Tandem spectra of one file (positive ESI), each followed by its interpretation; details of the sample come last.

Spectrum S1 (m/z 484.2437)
vs (> 60 %): 177.0542 [C10H9O3+]; 234.1121 [C13H16NO3+]
s (25–60 %): 163.0377 [C9H7O3+]; 322.2119 [C17H28N3O3+]
m (5–25 %): 145.0285; 149.0588; 178.0560; 220.0981 [C15H12N2+•]; 235.1135; 251.1406; 305.1861 [C17H25N2O3+]; 308.1976 [C18H28O4+•]; 323.2201; 484.2376 [C26H34N3O6+ (precursor)]
What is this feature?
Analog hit: Coumaroyl,Caffeoyl-spermidine | O=C(C=Cc1ccc(O)c(O)c1)NCCCCNCCCNC(=O)C=Cc1ccc(O)cc1 | [M+H]+ | delta +30.0106 | +CH2O. 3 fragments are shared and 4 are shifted. So [M+H]+ of C26H33N3O6. The link is tentative. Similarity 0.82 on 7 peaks. Retention 216 s.

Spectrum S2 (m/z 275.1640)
vs (> 60 %): 163.0386 [C9H7O3+]
s (25–60 %): 135.0439 [C8H7O2+]; 219.1007 [C13H15O3+ loss of C4H8]
m (5–25 %): 164.0432; 177.0567; 181.0488; 220.1044
w (≤ 5 %): 136.0496; 151.0376 [C8H7O3+]; 182.0534
Annotation?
Ion C17H23O3+, likely [M+H]+ of C17H22O3; structure open. Retention 533 s.
Possible structures for C17H22O3 [M+H]+ (probability): Nervogenic acid, CC(C)=CCc1cc(C(=O)O)cc(CC=C(C)C)c1O: 24% | 3,4-dihydroxy-2,5-bis(3-methylbut-2-enyl)benzaldehyde, CC(C)=CCc1cc(C=O)c(CC=C(C)C)c(O)c1O: 5% | 2,4-dihydroxy-3,5-bis(3-methylbut-2-enyl)benzaldehyde, CC(C)=CCc1cc(C=O)c(O)c(CC=C(C)C)c1O (in silico): 4% | something else: 67%

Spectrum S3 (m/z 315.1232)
vs (> 60 %): 149.0594 [C9H9O2+]
s (25–60 %): 105.0337 [C7H5O+]
m (5–25 %): 131.0012; 149.0115; 150.0629; 167.0204
Identity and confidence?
[M+H]+ of C18H18O5: Diethylene glycol dibenzoate, O=C(OCCOCCOC(=O)c1ccccc1)c1ccccc1, or an isomer much like it. Retention 352 s.
Possible structures for C18H18O5 [M+H]+ (probability): Diethylene glycol dibenzoate, O=C(OCCOCCOC(=O)c1ccccc1)c1ccccc1: 41% | something else: 59%

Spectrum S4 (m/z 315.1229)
vs (> 60 %): 149.0589 [C9H9O2+]
m (5–25 %): 105.0334 [C7H5O+]; 121.0983; 130.9990; 149.0135; 150.0624
w (≤ 5 %): 109.1040; 123.1135; 151.1085; 167.0197
Identity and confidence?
[M+H]+ of C18H18O5: Diethylene glycol dibenzoate, O=C(OCCOCCOC(=O)c1ccccc1)c1ccccc1, or an isomer much like it. Retention 305 s.
Possible structures for C18H18O5 [M+H]+ (probability): Diethylene glycol dibenzoate, O=C(OCCOCCOC(=O)c1ccccc1)c1ccccc1: 41% | something else: 59%

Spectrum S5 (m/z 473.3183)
vs (> 60 %): 361.1932 [C21H30O3P+]
s (25–60 %): 249.0679 [C13H14O3P+]; 305.1298 [C17H22O3P+]; 362.1963
m (5–25 %): 306.1353; 417.2547 [C25H38O3P+ loss of C4H8]; 418.2614
w (≤ 5 %): 250.0719; 307.1273; 361.1196; 363.2001; 473.3168 [C29H46O3P+ (precursor)]
Annotation?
Ion C29H46O3P+, likely [M+H]+ of C29H45O3P; structure open. Class: Benzene and substituted derivatives. Retention 582 s.
Possible structures for C29H45O3P [M+H]+ (probability): CC(C)(C)c1ccc(OP(C)(=O)Oc2ccc(C(C)(C)C)cc2C(C)(C)C)c(C(C)(C)C)c1: 25% | bis(2,4-ditert-butylphenyl) methyl phosphite, COP(Oc1ccc(C(C)(C)C)cc1C(C)(C)C)Oc1ccc(C(C)(C)C)cc1C(C)(C)C: 14% | Cc1cc(C(C)(C)C)c(OP(O)Oc2ccc(C(C)(C)C)cc2C(C)(C)C)c(C(C)(C)C)c1: 11% | something else: 50%

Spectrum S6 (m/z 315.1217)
vs (> 60 %): 149.0597 [C9H9O2+]
s (25–60 %): 105.0331 [C7H5O+]
m (5–25 %): 131.0006; 149.0131; 150.0638; 164.9845; 167.0206; 192.9100; 221.0351; 239.0426
w (≤ 5 %): 177.0077; 225.9104
Which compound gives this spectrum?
[M+H]+ of C18H18O5: Diethylene glycol dibenzoate, O=C(OCCOCCOC(=O)c1ccccc1)c1ccccc1, or an isomer much like it. Retention 802 s.
Possible structures for C18H18O5 [M+H]+ (probability): Diethylene glycol dibenzoate, O=C(OCCOCCOC(=O)c1ccccc1)c1ccccc1: 41% | something else: 59%

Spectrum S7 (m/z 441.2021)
vs (> 60 %): 177.0541 [C10H9O3+]
s (25–60 %): 145.0277 [C9H5O2+]
m (5–25 %): 131.0485; 178.0584; 247.1431; 265.1537 [C14H21N2O3+]
w (≤ 5 %): 117.0346; 146.0307; 149.0602 [C9H9O2+]; 229.1329; 230.1175; 248.1335; 266.1582; 439.2334
Annotation?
[M+H]+ of C24H28N2O6. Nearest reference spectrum Diferuloyl putrescine, COc1cc(C=CC(=O)NCCCCNC(=O)C=Cc2ccc(O)c(OC)c2)ccc1O; the fit is partial, so an isomer is as likely. (Phenols). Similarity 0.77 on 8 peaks. Retention 269 s.

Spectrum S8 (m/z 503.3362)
vs (> 60 %): 377.2301 [C22H33O5+]; 379.2121 [C21H31O6+]
s (25–60 %): 321.1703
m (5–25 %): 203.0711; 219.1014 [C13H15O3+]; 221.0814; 251.0906 [C13H15O5+]; 303.1598; 309.1722; 361.1992 [C21H29O5+]; 365.1008; 378.2364; 380.2193 [C21H32O6+•]; 447.2718 [C26H39O6+ loss of C4H8]
What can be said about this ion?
Ion C30H47O6+, likely [M+H]+ of C30H46O6; structure open. Retention 541 s.

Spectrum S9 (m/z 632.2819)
vs (> 60 %): 163.0393 [C9H7O3+]; 220.0961 [C12H14NO3+]; 470.2483 [C22H36N3O8+]; 548.2369 [C30H34N3O7+ loss of CH8O4]; 578.2510; 632.2817 [C31H42N3O11+ (precursor)]
s (25–60 %): 150.0913 [C9H12NO+]; 180.1024 [C10H14NO2+]; 289.1544 [C16H21N2O3+]; 291.1709 [C16H23N2O3+]; 308.1974; 386.2082; 398.2073 [C22H28N3O4+]; 416.2157 [C22H30N3O5+]
Annotation?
Ion C31H42N3O11+, likely [M+H]+ of C31H41N3O11; structure open. Retention 195 s.

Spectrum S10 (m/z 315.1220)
vs (> 60 %): 149.0596 [C9H9O2+]
s (25–60 %): 105.0331 [C7H5O+]
m (5–25 %): 131.0014; 149.0130; 150.0640
w (≤ 5 %): 221.0317
What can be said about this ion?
[M+H]+ of C18H18O5: Diethylene glycol dibenzoate, O=C(OCCOCCOC(=O)c1ccccc1)c1ccccc1, or an isomer much like it. Retention 284 s.
Possible structures for C18H18O5 [M+H]+ (probability): Diethylene glycol dibenzoate, O=C(OCCOCCOC(=O)c1ccccc1)c1ccccc1: 41% | something else: 59%

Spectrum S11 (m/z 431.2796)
vs (> 60 %): 217.0856 [C13H13O3+]; 307.1542 [C17H23O5+]
s (25–60 %): 235.0957 [C13H15O4+]; 289.1428 [C17H21O4+]
m (5–25 %): 205.0856; 218.0885; 219.1003; 223.0959 [C12H15O4+]; 236.0996; 271.1323; 273.1478 [C17H21O3+]; 290.1463; 291.1590; 308.1554
Best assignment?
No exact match. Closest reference: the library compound, CCC(C)C(=O)C1C(=O)C(C)=C2OC(C(C)(O)CCC=C(C)C)CC2(CC=C(C)C)C1=O ([M+H]+ 445.2949), shifted by -14.0157 (-CH2). 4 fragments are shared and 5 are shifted. Formula C26H38O5, [M+H]+. The formula is firmer than the structure. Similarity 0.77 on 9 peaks. Retention 474 s.

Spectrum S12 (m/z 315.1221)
vs (> 60 %): 149.0591 [C9H9O2+]
s (25–60 %): 105.0329 [C7H5O+]
m (5–25 %): 131.0007; 149.0130; 150.0641; 167.0229
w (≤ 5 %): 95.0494; 185.0325; 239.0405
Best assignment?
[M+H]+ of C18H18O5: Diethylene glycol dibenzoate, O=C(OCCOCCOC(=O)c1ccccc1)c1ccccc1, or an isomer much like it. Retention 820 s.
Possible structures for C18H18O5 [M+H]+ (probability): Diethylene glycol dibenzoate, O=C(OCCOCCOC(=O)c1ccccc1)c1ccccc1: 41% | something else: 59%

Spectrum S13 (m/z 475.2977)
vs (> 60 %): 251.0462 [C12H12O4P+]; 307.1094 [C16H20O4P+]; 363.1716 [C20H28O4P+]
m (5–25 %): 252.0503; 308.1147; 364.1751; 419.2372
w (≤ 5 %): 147.1164 [C11H15+]; 309.1138; 363.1126; 365.1876; 420.2393
Annotation?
Ion C28H44O4P+, likely [M+H]+ of C28H43O4P; structure open. Class: Organic phosphoric acids and derivatives. Retention 495 s.
Possible structures for C28H43O4P [M+H]+ (probability): bis(2,4-ditert-butylphenyl) hydrogen phosphate, CC(C)(C)c1ccc(OP(=O)(O)Oc2ccc(C(C)(C)C)cc2C(C)(C)C)c(C(C)(C)C)c1: 30% | bis(2,6-ditert-butylphenyl) hydrogen phosphate, CC(C)(C)c1cccc(C(C)(C)C)c1OP(=O)(O)Oc1c(C(C)(C)C)cccc1C(C)(C)C: 7% | CC(C)(C)CC(C)(C)c1ccc(OP(=O)(O)Oc2ccc(C(C)(C)CC(C)(C)C)cc2)cc1: 4% | bis(3,5-ditert-butylphenyl) hydrogen phosphate, CC(C)(C)c1cc(OP(=O)(O)Oc2cc(C(C)(C)C)cc(C(C)(C)C)c2)cc(C(C)(C)C)c1: 3% | something else: 56%

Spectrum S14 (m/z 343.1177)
vs (> 60 %): 313.0705 [C17H13O6+ loss of C2H6]
s (25–60 %): 282.0887 [C17H14O4+•]; 299.0914 [C17H15O5+ loss of C2H4O]; 343.1180 [C19H19O6+ (precursor)]
m (5–25 %): 281.0814 [C17H13O4+ loss of C2H6O2]; 283.0893; 285.0747 [C16H13O5+ loss of C3H6O]; 297.0744 [C17H13O5+ loss of C2H6O]; 309.0755 [C18H13O5+ loss of CH6O]; 310.0842 [C18H14O5+•]; 311.0894 [C18H15O5+ loss of CH4O]; 314.0746; 327.0854 [C18H15O6+ loss of CH4]; 328.0939 [C18H16O6+•]
Annotation?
[M+H]+, C19H18O6, COc1ccc(-c2cc(=O)c3c(OC)c(OC)c(OC)cc3o2)cc1, Scutellarein tetramethyl ether [level 2]. Belongs to Phenylpropanoids and polyketides / Flavonoids. Retention 342 s.

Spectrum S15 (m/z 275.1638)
vs (> 60 %): 163.0386 [C9H7O3+]; 219.1013 [C13H15O3+ loss of C4H8]
m (5–25 %): 135.0432 [C8H7O2+]; 164.0427; 177.0536 [C10H9O3+ loss of C7H14]; 181.0497; 220.1057
w (≤ 5 %): 136.0451; 275.1603 [C17H23O3+ (precursor)]
What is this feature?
The ion is C17H23O3+. Retention 528 s.

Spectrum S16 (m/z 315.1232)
vs (> 60 %): 149.0587 [C9H9O2+]
s (25–60 %): 105.0334 [C7H5O+]
m (5–25 %): 131.0021; 149.0111; 150.0629; 167.0217; 239.0412
w (≤ 5 %): 174.8992; 175.0284; 192.9103; 193.0382; 210.9185; 221.0290; 266.9113
Which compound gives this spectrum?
[M+H]+ of C18H18O5: Diethylene glycol dibenzoate, O=C(OCCOCCOC(=O)c1ccccc1)c1ccccc1, or an isomer much like it. Retention 805 s.
Possible structures for C18H18O5 [M+H]+ (probability): Diethylene glycol dibenzoate, O=C(OCCOCCOC(=O)c1ccccc1)c1ccccc1: 41% | something else: 59%

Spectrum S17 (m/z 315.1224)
vs (> 60 %): 149.0591 [C9H9O2+]
m (5–25 %): 105.0327 [C7H5O+]; 149.0116; 150.0627
w (≤ 5 %): 130.9949; 167.0210
What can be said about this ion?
[M+H]+ of C18H18O5: Diethylene glycol dibenzoate, O=C(OCCOCCOC(=O)c1ccccc1)c1ccccc1, or an isomer much like it. Retention 375 s.
Possible structures for C18H18O5 [M+H]+ (probability): Diethylene glycol dibenzoate, O=C(OCCOCCOC(=O)c1ccccc1)c1ccccc1: 41% | something else: 59%

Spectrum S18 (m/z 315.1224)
vs (> 60 %): 149.0588 [C9H9O2+]
m (5–25 %): 105.0335 [C7H5O+]; 131.0026; 149.0133; 150.0629; 167.0215; 282.2793
w (≤ 5 %): 193.0302; 252.2711
Annotation?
[M+H]+ of C18H18O5: Diethylene glycol dibenzoate, O=C(OCCOCCOC(=O)c1ccccc1)c1ccccc1, or an isomer much like it. Retention 383 s.
Possible structures for C18H18O5 [M+H]+ (probability): Diethylene glycol dibenzoate, O=C(OCCOCCOC(=O)c1ccccc1)c1ccccc1: 41% | something else: 59%

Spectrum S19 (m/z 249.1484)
vs (> 60 %): 204.1505 [C14H20O+•]; 249.1484 [C15H21O3+ (precursor)]
s (25–60 %): 175.1113 [C12H15O+ loss of C3H6O2]; 189.1275 [C13H17O+ loss of C2H4O2]; 193.1216 [C12H17O2+ loss of C3H4O]
m (5–25 %): 105.0702 [C8H9+]; 119.0841; 133.1011 [C10H13+]; 145.1004 [C11H13+]; 147.0799 [C10H11O+]; 147.1166 [C11H15+]; 157.1007 [C12H13+ loss of C3H8O3]; 161.0952 [C11H13O+ loss of C4H8O2]; 205.1552
What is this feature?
The ion is C15H21O3+. Retention 301 s.

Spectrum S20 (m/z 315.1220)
vs (> 60 %): 149.0588 [C9H9O2+]
s (25–60 %): 105.0336 [C7H5O+]
m (5–25 %): 149.0125; 150.0635
w (≤ 5 %): 106.0365; 131.0012; 167.0253
Best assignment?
[M+H]+ of C18H18O5: Diethylene glycol dibenzoate, O=C(OCCOCCOC(=O)c1ccccc1)c1ccccc1, or an isomer much like it. Retention 317 s.
Possible structures for C18H18O5 [M+H]+ (probability): Diethylene glycol dibenzoate, O=C(OCCOCCOC(=O)c1ccccc1)c1ccccc1: 41% | something else: 59%

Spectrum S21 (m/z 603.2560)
vs (> 60 %): 177.0545 [C10H9O3+]
s (25–60 %): 265.1538 [C14H21N2O3+]
m (5–25 %): 131.0488 [C9H7O+]; 143.0693 [C7H11O3+]; 145.0281 [C9H5O2+]; 178.0577; 247.1435 [C14H19N2O2+]; 423.1905 [C24H27N2O5+]; 441.2035 [C29H29O4+]
w (≤ 5 %): 229.1317; 248.1317; 266.1609; 337.1056; 424.1913
Identity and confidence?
Ion C30H39N2O11+, likely [M+H]+ of C30H38N2O11; structure open. Retention 254 s.
Possible structures for C30H38N2O11 [M+H]+ (probability): COc1cc(C=CC(=O)NCCCCNC(=O)C=Cc2ccc(OC3OC(CO)C(O)C(O)C3O)c(OC)c2)ccc1O (in silico): 16% | something else: 84%

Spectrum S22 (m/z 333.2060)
vs (> 60 %): 203.0696 [C12H11O3+]
s (25–60 %): 221.0802 [C12H13O4+]; 277.1425 [C16H21O4+ loss of C4H8]
m (5–25 %): 149.0586 [C9H9O2+]; 161.0588 [C10H9O2+]; 175.0720; 204.0737; 222.0858; 259.1327 [C16H19O3+ loss of C4H10O]; 278.1509
w (≤ 5 %): 135.0807 [C9H11O+]; 185.0607; 257.1205; 275.1266
What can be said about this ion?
Ion C20H29O4+, likely [M+H]+ of C20H28O4; structure open. Retention 518 s.
Possible structures for C20H28O4 [M+H]+ (probability): 4-Deoxycohumulone, CC(C)=CCc1c(O)c(CC=C(C)C)c(O)c(C(=O)C(C)C)c1O: 50% | something else: 50%

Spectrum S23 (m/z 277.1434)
vs (> 60 %): 203.0697 [C12H11O3+ loss of C4H10O]
s (25–60 %): 163.0383 [C9H7O3+]; 219.1019 [C13H15O3+ loss of C3H6O]
m (5–25 %): 121.0642 [C8H9O+]; 135.0440 [C8H7O2+]; 135.0796 [C9H11O+]; 147.0802 [C10H11O+]; 161.0592 [C10H9O2+]; 175.0748 [C11H11O2+]; 181.0487 [C9H9O4+ loss of C7H12]; 204.0717; 221.0800 [C12H13O4+ loss of C4H8]; 259.1340
w (≤ 5 %): 164.0415
Best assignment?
The ion is C16H21O4+. Retention 516 s.

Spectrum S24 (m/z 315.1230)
vs (> 60 %): 149.0592 [C9H9O2+]
s (25–60 %): 105.0341 [C7H5O+]
m (5–25 %): 131.0014; 149.0117; 150.0632
w (≤ 5 %): 167.0192
What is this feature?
[M+H]+ of C18H18O5: Diethylene glycol dibenzoate, O=C(OCCOCCOC(=O)c1ccccc1)c1ccccc1, or an isomer much like it. Retention 390 s.
Possible structures for C18H18O5 [M+H]+ (probability): Diethylene glycol dibenzoate, O=C(OCCOCCOC(=O)c1ccccc1)c1ccccc1: 41% | something else: 59%

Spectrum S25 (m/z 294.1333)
vs (> 60 %): 145.0275 [C9H5O2+]; 177.0538 [C10H9O3+]
s (25–60 %): 149.0594 [C9H9O2+]
m (5–25 %): 117.0309; 134.0359; 144.1021 [C7H14NO2+]; 146.0257; 177.0141; 178.0558
Best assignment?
The ion is C15H20NO5+. Retention 226 s.
Possible structures for C15H19NO5 [M+H]+ (probability): COc1cc(C=CC(=O)O)ccc1OC(=O)CCCCN (in silico): 7% | COc1cc(C=CC(=O)NC(C(=O)O)C(C)C)ccc1O (in silico): 6% | COC(=O)CCCNC(=O)C=Cc1ccc(O)c(OC)c1: 4% | something else: 83%

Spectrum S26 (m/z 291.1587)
vs (> 60 %): 217.0857 [C13H13O3+ loss of C4H10O]; 235.0962 [C13H15O4+ loss of C4H8]
s (25–60 %): 175.0385 [C10H7O3+]; 175.0754 [C11H11O2+]
m (5–25 %): 135.0811; 179.0339 [C9H7O4+]; 189.0910 [C12H13O2+]; 193.0489 [C10H9O4+ loss of C7H14]; 199.0741; 218.0880; 236.0983; 291.1591 [C17H23O4+ (precursor)]
w (≤ 5 %): 147.0409; 163.0372
Annotation?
The ion is C17H23O4+. Retention 528 s.

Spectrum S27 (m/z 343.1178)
vs (> 60 %): 313.0706 [C17H13O6+ loss of C2H6]
s (25–60 %): 343.1180 [C19H19O6+ (precursor)]
m (5–25 %): 285.0749 [C16H13O5+ loss of C3H6O]; 314.0735; 328.0934
w (≤ 5 %): 153.0191; 181.0129 [C8H5O5+]; 284.0680; 299.0913 [C17H15O5+ loss of C2H4O]; 312.0651; 315.0775; 327.0859 [C18H15O6+ loss of CH4]; 329.0991; 330.0729
Identity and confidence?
Tentative: 6-Demethoxytangeretin (C19H18O6, [M+H]+), COc1ccc(-c2cc(=O)c3c(OC)cc(OC)c(OC)c3o2)cc1, or a close isomer. (Phenylpropanoids and polyketides > Flavonoids). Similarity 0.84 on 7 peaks. Retention 325 s.

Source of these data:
Source given for the study: food metagenome
Acquired on: maXis
This injection: extract: ethanol-water (9:1); method: C18 reverse phase UHPLC, ESI positive, Bruker maXis impact HD; setting: liquid; food category: beverage_alcoholic; material: beverage
Dataset: GFOP - Food - Beverage - Data set 1
Keywords: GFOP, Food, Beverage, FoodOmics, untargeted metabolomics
